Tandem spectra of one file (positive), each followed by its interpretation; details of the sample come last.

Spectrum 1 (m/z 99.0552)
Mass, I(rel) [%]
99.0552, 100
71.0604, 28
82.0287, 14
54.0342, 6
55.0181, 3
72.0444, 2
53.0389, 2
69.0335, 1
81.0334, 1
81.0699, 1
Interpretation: The ion is C4H7N2O+. Estimated probability 1.00. Elutes at 2.6 min.
Peak assignments: 54.0342 = C3H4N+ (loss of CH3NO) | 55.0181 = C3H3O+ (loss of CH4N2) | 71.0604 = C3H7N2+ (loss of CO) | 72.0444 = C3H6NO+ (loss of HCN) | 82.0287 = C4H4NO+ (loss of NH3) | 99.0552 = C4H7N2O+ precursor

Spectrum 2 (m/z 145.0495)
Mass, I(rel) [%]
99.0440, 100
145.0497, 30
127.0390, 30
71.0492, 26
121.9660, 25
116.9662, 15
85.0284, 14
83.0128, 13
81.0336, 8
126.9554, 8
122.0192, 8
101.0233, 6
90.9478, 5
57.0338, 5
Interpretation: The ion is C6H9O4+. Estimated probability 1.00. Elutes at 2.7 min.
Peak assignments: 57.0338 = C3H5O+ (loss of C3H4O3) | 71.0492 = C4H7O+ (loss of C2H2O3) | 81.0336 = C5H5O+ (loss of CH2O2 + H2O) | 83.0128 = C4H3O2+ (loss of C2H6O2) | 85.0284 = C4H5O2+ (loss of C2H4O2) | 99.0440 = C5H7O2+ (loss of CH2O2) | 101.0233 = C4H5O3+ (loss of C2H4O) | 127.0390 = C6H7O3+ (loss of H2O) | 145.0497 = C6H9O4+ precursor

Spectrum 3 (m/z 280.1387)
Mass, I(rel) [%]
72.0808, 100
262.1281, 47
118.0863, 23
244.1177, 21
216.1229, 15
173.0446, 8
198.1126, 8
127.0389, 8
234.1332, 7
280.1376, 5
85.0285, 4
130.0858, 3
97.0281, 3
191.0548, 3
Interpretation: C11H22NO7+; most likely C11H21NO7 as [M+H]+. No structure assigned. Estimated probability 0.99. Elutes at 2.8 min.
Peak assignments: 72.0808 = C4H10N+ | 118.0863 = C5H12NO2+ | 127.0389 = C6H7O3+ | 198.1126 = C10H16NO3+ (loss of CH6O4) | 216.1229 = C10H18NO4+ (loss of CH2O2 + H2O) | 234.1332 = C10H20NO5+ (loss of CH2O2) | 244.1177 = C11H18NO5+ (loss of 2 H2O) | 262.1281 = C11H20NO6+ (loss of H2O) | 280.1376 = C11H22NO7+ precursor
Chance of each structure for C11H21NO7 [M+H]+: CC(C)C(N)C(=O)OCC(O)C(O)C(O)C(O)C=O, p=0.25 | CC(C)C(N)C(=O)OCC1OC(O)C(O)C(O)C1O, p=0.14 | CC(C)C(N)C(=O)OC(C=O)C(O)C(O)C(O)CO, p=0.05 | CC(C)C(N)C(=O)OC1C(O)C(O)OC(CO)C1O, p=0.04 | CC(C)C(N)C(=O)OC1C(O)OC(CO)C(O)C1O, p=0.04 | none of these, p=0.48

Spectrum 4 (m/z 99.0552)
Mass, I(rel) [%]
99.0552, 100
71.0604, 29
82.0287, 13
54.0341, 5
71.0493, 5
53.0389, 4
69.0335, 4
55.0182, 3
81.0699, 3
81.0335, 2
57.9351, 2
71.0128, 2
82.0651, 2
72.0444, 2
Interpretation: The ion is C4H7N2O+. Estimated probability 1.00. Elutes at 2.8 min.
Peak assignments: 54.0341 = C3H4N+ (loss of CH3NO) | 55.0182 = C3H3O+ (loss of CH4N2) | 71.0604 = C3H7N2+ (loss of CO) | 72.0444 = C3H6NO+ (loss of HCN) | 82.0287 = C4H4NO+ (loss of NH3) | 99.0552 = C4H7N2O+ precursor

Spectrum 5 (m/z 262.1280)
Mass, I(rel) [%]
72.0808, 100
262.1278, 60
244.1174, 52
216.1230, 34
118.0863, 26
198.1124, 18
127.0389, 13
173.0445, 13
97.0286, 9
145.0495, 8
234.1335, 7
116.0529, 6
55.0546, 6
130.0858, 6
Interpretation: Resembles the [M+H]+ spectrum of 3-hydroxybutyroyl 2-aminopentanoic acid (CCCC(NC(=O)CC(C)O)C(=O)O, m/z 204.1230); the precursor differs by +C2H2O2. Likely C11H19NO6, observed as [M+H]+. The link is tentative. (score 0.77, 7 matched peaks) May be an in-source fragment of scan 3. Elutes at 2.8 min.
Peak assignments: 72.0808 = C4H10N+ | 118.0863 = C5H12NO2+ | 127.0389 = C6H7O3+ | 130.0858 = C6H12NO2+ | 145.0495 = C6H9O4+ | 198.1124 = C10H16NO3+ (loss of CH2O2 + H2O) | 216.1230 = C10H18NO4+ (loss of CH2O2) | 244.1174 = C11H18NO5+ (loss of H2O) | 262.1278 = C11H20NO6+ precursor

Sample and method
Organism: Homo sapiens
Method: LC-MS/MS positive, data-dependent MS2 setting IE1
Material: plasma
Title: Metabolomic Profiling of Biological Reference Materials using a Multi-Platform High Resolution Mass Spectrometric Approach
Tags: Metabolomics, Biofluid
